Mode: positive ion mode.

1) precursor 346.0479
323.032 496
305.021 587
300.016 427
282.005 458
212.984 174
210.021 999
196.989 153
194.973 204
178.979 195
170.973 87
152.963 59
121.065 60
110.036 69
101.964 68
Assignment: No confident match or formula. tR 2.3 min.

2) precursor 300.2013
283.174 999 C12H27O7+ (loss of NH3)
239.148 42 C10H23O6+ (loss of C2H7NO)
177.112 146
133.086 441 C6H13O3+
89.060 644 C4H9O2+
Assignment: Hexaethylene glycol, OCCOCCOCCOCCOCCOCCO; C12H26O7, [M+NH4]+. No standard was run. Likely class: Organooxygen compounds. tR 2.5 min.
Possible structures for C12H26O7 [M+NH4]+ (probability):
0.94 Hexaethylene glycol, OCCOCCOCCOCCOCCOCCO
0.06 not listed

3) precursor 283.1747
283.174 279 precursor
265.069 135
177.112 152 C8H17O4+
171.023 52
163.086 47
133.086 623 C6H13O3+
121.065 61
114.961 104
89.060 999 C4H9O2+
Assignment: [M+H]+, C12H26O7, OCCOCCOCCOCCOCCOCCO, Hexaethylene glycol [level 2]. (Organooxygen compounds). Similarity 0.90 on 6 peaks. Possibly an in-source product of scan 2. tR 2.5 min.

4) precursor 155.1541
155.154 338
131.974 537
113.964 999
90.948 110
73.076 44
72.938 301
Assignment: Unassigned. tR 3.1 min.

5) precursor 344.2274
344.228 83 precursor
327.201 999 C14H31O8+ (loss of NH3)
177.112 77 C8H17O4+
133.086 442 C6H13O3+
89.060 575 C4H9O2+
Assignment: heptaethylene glycol, OCCOCCOCCOCCOCCOCCOCCO; C14H30O8, [M+NH4]+. No standard was run. Likely class: Organooxygen compounds. tR 3.5 min.
Possible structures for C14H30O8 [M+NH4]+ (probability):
0.94 heptaethylene glycol, OCCOCCOCCOCCOCCOCCOCCO
0.06 not listed

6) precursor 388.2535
388.257 152 precursor
371.227 999 C16H35O9+ (loss of NH3)
177.112 169 C8H17O4+
133.086 487 C6H13O3+
89.060 629 C4H9O2+
68.087 72
Assignment: Octaethylene glycol, OCCOCCOCCOCCOCCOCCOCCOCCO; C16H34O9, [M+NH4]+. No standard was run. Likely class: Organooxygen compounds. tR 5.0 min.
Possible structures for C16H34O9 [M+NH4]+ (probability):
0.92 Octaethylene glycol, OCCOCCOCCOCCOCCOCCOCCOCCO
0.08 not listed

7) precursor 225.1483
225.149 599 precursor
207.137 125 C13H19O2+ (loss of H2O)
201.973 152
183.138 648 C11H19O2+ (loss of C2H2O)
167.106 605 C10H15O2+ (loss of C3H6O)
166.057 134
165.127 240 C11H17O+ (loss of C2H4O2)
149.096 193 C10H13O+ (loss of C3H8O2)
123.080 256 C8H11O+
121.101 119 C9H13+
109.065 282 C7H9O+
107.086 195 C8H11+
99.044 999 C5H7O2+
83.086 101 C6H11+
Assignment: Composition C13H21O3+; not identified further. tR 5.1 min.

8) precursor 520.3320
520.332 531 precursor
503.305 985 C22H47O12+ (loss of NH3)
453.990 42
221.138 62 C10H21O5+
177.112 255 C8H17O4+
133.086 834 C6H13O3+
89.060 999 C4H9O2+
87.044 79 C4H7O2+
Assignment: Level 3: C22H46O12 | [M+NH4]+ | undecaethylene glycol or isomer | OCCOCCOCCOCCOCCOCCOCCOCCOCCOCCOCCO. Belongs to Organic oxygen compounds / Organooxygen compounds. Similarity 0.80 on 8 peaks. tR 6.5 min.

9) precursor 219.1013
219.101 999 precursor
201.163 73
201.090 167 C13H13O2+ (loss of H2O)
191.105 50 C12H15O2+ (loss of CO)
189.091 412 C12H13O2+ (loss of CH2O)
175.074 32
174.067 59 C11H10O2+•
169.064 30 C12H9O+ (loss of CH6O2)
159.080 101 C11H11O+ (loss of C2H4O2)
157.065 44 C11H9O+ (loss of C2H6O2)
145.101 18 C11H13+ (loss of C2H2O3)
141.069 19 C11H9+ (loss of C2H6O3)
131.085 46 C10H11+ (loss of C3H4O3)
129.069 18 C10H9+ (loss of C3H6O3)
Assignment: Composition C13H15O3+; not identified further. tR 6.8 min.

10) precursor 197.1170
197.117 999 precursor
179.106 728 C11H15O2+ (loss of H2O)
161.096 131 C11H13O+ (loss of 2 H2O)
135.117 354 C10H15+ (loss of CH2O3)
133.101 85 C10H13+ (loss of CH2O2 + H2O)
122.068 130
121.065 57 C8H9O+ (loss of C3H8O2)
107.086 107 C8H11+ (loss of C3H6O3)
Assignment: [M+H]+ of Loliolide (C11H16O3); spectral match. CC1(C)CC(O)CC2(C)OC(=O)C=C12. (Organoheterocyclic compounds / Benzofurans). tR 6.8 min.

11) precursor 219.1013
219.101 999 precursor
201.163 19
201.091 162 C13H13O2+ (loss of H2O)
192.064 17
191.107 56 C12H15O2+ (loss of CO)
189.091 413 C12H13O2+ (loss of CH2O)
175.075 34 C11H11O2+ (loss of C2H4O)
174.067 63 C11H10O2+•
169.064 28 C12H9O+ (loss of CH6O2)
159.080 86 C11H11O+ (loss of C2H4O2)
157.065 41 C11H9O+ (loss of C2H6O2)
141.069 24 C11H9+ (loss of C2H6O3)
131.085 56 C10H11+ (loss of C3H4O3)
Assignment: Composition C13H15O3+; not identified further. tR 7.1 min.

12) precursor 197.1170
197.117 999 precursor
179.106 531 C11H15O2+ (loss of H2O)
161.096 88 C11H13O+ (loss of 2 H2O)
135.117 254 C10H15+ (loss of CH2O3)
133.101 68 C10H13+ (loss of CH2O2 + H2O)
113.964 27
107.086 78 C8H11+ (loss of C3H6O3)
Assignment: Level 2: Loliolide | C11H16O3 | [M+H]+ | CC1(C)CC(O)CC2(C)OC(=O)C=C12. Compound class: Organoheterocyclic compounds > Benzofurans. tR 7.4 min.

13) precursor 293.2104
293.210 999 precursor
275.200 159 C18H27O2+ (loss of H2O)
133.101 37 C10H13+
121.101 35 C9H13+
119.085 39 C9H11+
107.086 48 C8H11+
105.070 36 C8H9+
99.080 35 C6H11O+
95.086 36 C7H11+
93.070 34 C7H9+
85.065 205 C5H9O+
81.070 51 C6H9+
69.070 63 C5H9+
67.055 51 C5H7+
Assignment: Composition C18H29O3+; not identified further. Likely class: Fatty Acyls. tR 7.7 min.

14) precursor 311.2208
311.222 482 precursor
293.210 999 C18H29O3+ (loss of H2O)
275.200 780 C18H27O2+ (loss of 2 H2O)
257.189 202 C18H25O+ (loss of 3 H2O)
189.112 336 C9H17O4+
168.102 349
125.096 302 C8H13O+
121.101 240 C9H13+
109.101 191 C8H13+
107.085 347 C8H11+
99.081 178 C6H11O+
97.101 192 C7H13+
85.065 312 C5H9O+
81.070 259 C6H9+
Assignment: Composition C18H31O4+; not identified further. Likely class: Fatty Acyls. tR 7.8 min.

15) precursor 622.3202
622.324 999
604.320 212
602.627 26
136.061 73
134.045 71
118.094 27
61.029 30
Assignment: No annotation. tR 7.8 min.

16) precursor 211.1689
211.169 173 precursor
193.158 555 C13H21O+ (loss of H2O)
175.148 539 C13H19+ (loss of 2 H2O)
151.148 208 C11H19+ (loss of C2H4O2)
137.096 302 C9H13O+ (loss of C4H10O)
135.117 997 C10H15+ (loss of C3H8O2)
133.101 228 C10H13+ (loss of C3H10O2)
123.117 120 C9H15+ (loss of C4H8O2)
123.080 146 C8H11O+ (loss of C5H12O)
121.101 139 C9H13+ (loss of C4H10O2)
119.085 311
109.101 999 C8H13+
95.086 282 C7H11+
69.070 139 C5H9+
Assignment: Composition C13H23O2+; not identified further. May be an in-source fragment. tR 7.9 min.

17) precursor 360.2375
343.211 746 C18H31O6+ (loss of NH3)
325.200 999 C18H29O5+ (loss of H2O + NH3)
307.190 900 C18H27O4+ (loss of 2 H2O + NH3)
289.178 251
203.127 810 C10H19O4+
185.117 124 C10H17O3+
143.070 75 C7H11O3+
139.111 151 C9H15O+
125.060 513 C7H9O2+
123.080 90 C8H11O+
121.101 118 C9H13+
121.065 106 C8H9O+
105.070 92 C8H9+
99.044 84 C5H7O2+
Assignment: Composition C18H34NO6+; not identified further. tR 9.2 min.

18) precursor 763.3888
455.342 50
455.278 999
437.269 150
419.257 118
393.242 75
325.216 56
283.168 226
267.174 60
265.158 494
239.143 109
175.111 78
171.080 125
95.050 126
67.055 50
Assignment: Unknown. tR 9.5 min.

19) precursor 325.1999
325.200 999 precursor
307.190 367 C18H27O4+ (loss of H2O)
289.179 332 C18H25O3+ (loss of 2 H2O)
271.168 93 C18H23O2+ (loss of 3 H2O)
253.142 162
251.163 302 C15H23O3+ (loss of C3H6O2)
235.132 255 C14H19O3+ (loss of C4H10O2)
233.153 224 C15H21O2+ (loss of C3H8O3)
217.122 97
169.122 91 C10H17O2+
139.075 540 C8H11O2+
109.065 85 C7H9O+
83.049 125 C5H7O+
57.034 243 C3H5O+
Assignment: Composition C18H29O5+; not identified further. tR 9.5 min.

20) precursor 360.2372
343.211 497 C18H31O6+ (loss of NH3)
325.200 999 C18H29O5+ (loss of H2O + NH3)
307.189 112 C18H27O4+ (loss of 2 H2O + NH3)
289.177 62
237.148 88
189.112 60 C9H17O4+
157.086 538 C8H13O3+
139.075 117 C8H11O2+
137.096 83 C9H13O+
113.060 53 C6H9O2+
95.049 41 C6H7O+
Assignment: Composition C18H34NO6+; not identified further. tR 9.6 min.

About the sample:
Organism: Solanum caavurana
Acquired on: Q Exactive Plus
Preparation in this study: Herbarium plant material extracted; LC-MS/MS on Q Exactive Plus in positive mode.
Material: herbarium plant specimen
Method: positive mode, Q Exactive Plus
Data set: RFA Herbarium Solanum samples 2018
